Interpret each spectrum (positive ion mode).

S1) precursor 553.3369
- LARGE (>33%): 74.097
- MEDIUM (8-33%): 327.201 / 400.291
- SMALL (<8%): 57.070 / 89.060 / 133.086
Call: Not annotated. Elutes at 2.7 min.

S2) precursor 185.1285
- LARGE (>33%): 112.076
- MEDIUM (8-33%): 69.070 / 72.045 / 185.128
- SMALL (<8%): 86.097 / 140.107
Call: The ion is C9H17N2O2+. (p = 1.00). Elutes at 2.7 min.
Peak assignments: 69.070 = C5H9+; 72.045 = C3H6NO+; 86.097 = C5H12N+ loss of C4H5NO2; 112.076 = C6H10NO+ loss of C3H7NO; 185.128 = precursor

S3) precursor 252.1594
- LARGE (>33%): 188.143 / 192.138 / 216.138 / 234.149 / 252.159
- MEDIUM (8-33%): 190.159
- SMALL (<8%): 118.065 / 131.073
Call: Likely formula C14H21NO3 ([M+H]+, ion C14H22NO3+). (p = 0.97). Elutes at 2.7 min.
Peak assignments: 188.143 = C13H18N+ loss of CH2O2 + H2O; 190.159 = C13H20N+ loss of CH2O3; 192.138 = C12H18NO+ loss of C2H4O2; 216.138 = C14H18NO+ loss of 2 H2O; 234.149 = C14H20NO2+ loss of H2O; 252.159 = precursor

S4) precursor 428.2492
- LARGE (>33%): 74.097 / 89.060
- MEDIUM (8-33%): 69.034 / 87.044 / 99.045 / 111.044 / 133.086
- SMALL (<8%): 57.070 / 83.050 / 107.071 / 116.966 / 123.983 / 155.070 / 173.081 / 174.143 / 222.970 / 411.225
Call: Precursor ion composition C18H38NO10+; no structure assigned. Elutes at 2.7 min.
Peak assignments: 57.070 = C4H9+; 69.034 = C4H5O+; 83.050 = C5H7O+; 87.044 = C4H7O2+; 89.060 = C4H9O2+; 99.045 = C5H7O2+; 111.044 = C6H7O2+; 133.086 = C6H13O3+; 155.070 = C8H11O3+; 173.081 = C8H13O4+

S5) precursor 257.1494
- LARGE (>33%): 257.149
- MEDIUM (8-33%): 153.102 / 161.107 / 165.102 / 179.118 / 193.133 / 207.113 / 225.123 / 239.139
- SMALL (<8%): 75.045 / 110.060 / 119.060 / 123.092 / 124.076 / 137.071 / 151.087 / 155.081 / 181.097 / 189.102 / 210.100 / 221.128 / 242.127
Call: Likely formula C12H20N2O4 ([M+H]+, ion C12H21N2O4+). (p = 0.99). Elutes at 2.8 min.
Peak assignments: 75.045 = C3H7O2+; 110.060 = C6H8NO+; 119.060 = C7H7N2+; 123.092 = C7H11N2+; 124.076 = C7H10NO+; 137.071 = C7H9N2O+; 151.087 = C8H11N2O+; 153.102 = C8H13N2O+; 155.081 = C7H11N2O2+; 161.107 = C10H13N2+ loss of C2H8O4; 165.102 = C9H13N2O+ loss of C3H8O3; 179.118 = C10H15N2O+ loss of C2H6O3; 181.097 = C9H13N2O2+ loss of C3H8O2; 189.102 = C11H13N2O+ loss of CH8O3; 193.133 = C11H17N2O+ loss of CH2O2 + H2O; 207.113 = C11H15N2O2+ loss of CH6O2; 210.100 = C10H14N2O3+•; 221.128 = C12H17N2O2+ loss of 2 H2O; 225.123 = C11H17N2O3+ loss of CH4O; 239.139 = C12H19N2O3+ loss of H2O; 257.149 = precursor

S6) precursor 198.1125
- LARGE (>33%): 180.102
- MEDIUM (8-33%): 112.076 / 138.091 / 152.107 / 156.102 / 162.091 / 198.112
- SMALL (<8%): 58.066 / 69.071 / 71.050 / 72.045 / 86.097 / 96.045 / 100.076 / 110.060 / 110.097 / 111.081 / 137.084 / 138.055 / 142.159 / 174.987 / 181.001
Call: The ion is C10H16NO3+. (p = 1.00). Elutes at 2.8 min.
Peak assignments: 69.071 = C5H9+; 71.050 = C4H7O+; 96.045 = C5H6NO+; 110.060 = C6H8NO+ loss of C4H8O2; 110.097 = C7H12N+ loss of C3H4O3; 112.076 = C6H10NO+ loss of C4H6O2; 138.055 = C7H8NO2+ loss of C3H8O; 138.091 = C8H12NO+ loss of C2H4O2; 152.107 = C9H14NO+ loss of CH2O2; 156.102 = C8H14NO2+ loss of C2H2O; 162.091 = C10H12NO+ loss of 2 H2O; 180.102 = C10H14NO2+ loss of H2O; 198.112 = precursor

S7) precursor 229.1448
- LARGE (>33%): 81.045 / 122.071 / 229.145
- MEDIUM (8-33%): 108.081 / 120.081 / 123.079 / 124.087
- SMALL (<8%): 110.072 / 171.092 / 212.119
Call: Likely formula C13H16N4 ([M+H]+, ion C13H17N4+). (p = 0.87). Elutes at 2.8 min.
Possible structures for C13H16N4 [M+H]+ (probability): Cc1ncc(CN(C)c2ccccc2)c(N)n1 (in silico) 0.08; 2-methyl-5-[(2-methylanilino)methyl]pyrimidin-4-amine, Cc1ncc(CNc2ccccc2C)c(N)n1 0.03; none of these 0.89
Peak assignments: 81.045 = C4H5N2+; 108.081 = C7H10N+; 110.072 = C5H8N3+; 120.081 = C8H10N+; 122.071 = C6H8N3+; 123.079 = C6H9N3+•; 124.087 = C6H10N3+; 171.092 = C11H11N2+ loss of C2H6N2; 229.145 = precursor

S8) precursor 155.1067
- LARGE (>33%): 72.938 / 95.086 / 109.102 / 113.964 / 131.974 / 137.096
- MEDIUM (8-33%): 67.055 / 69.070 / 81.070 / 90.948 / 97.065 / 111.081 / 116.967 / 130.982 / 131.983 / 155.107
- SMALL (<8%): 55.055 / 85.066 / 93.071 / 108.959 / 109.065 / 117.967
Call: The ion is C9H15O2+. (p = 1.00). Elutes at 2.8 min.
Possible structures (probability): 5-pentyl-3H-furan-2-one, CCCCCC1=CCC(=O)O1 as [M+H]+ 0.09; 4-oxononanoic acid, CCCCCC(=O)CCC(=O)O as [M+H-H2O]+ 0.06; none of these 0.85
Peak assignments: 55.055 = C4H7+; 67.055 = C5H7+ loss of C4H8O2; 69.070 = C5H9+ loss of C4H6O2; 81.070 = C6H9+ loss of C3H6O2; 85.066 = C5H9O+ loss of C4H6O; 93.071 = C7H9+ loss of C2H6O2; 95.086 = C7H11+ loss of C2H4O2; 97.065 = C6H9O+ loss of C3H6O; 109.065 = C7H9O+ loss of C2H6O; 109.102 = C8H13+ loss of CH2O2; 111.081 = C7H11O+ loss of C2H4O; 137.096 = C9H13O+ loss of H2O; 155.107 = precursor

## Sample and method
MS platform: Q Exactive HF
Preparation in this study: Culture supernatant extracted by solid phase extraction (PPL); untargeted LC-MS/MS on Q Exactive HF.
Run details: material: culture supernatant; extract: solid phase extraction (PPL)
Study: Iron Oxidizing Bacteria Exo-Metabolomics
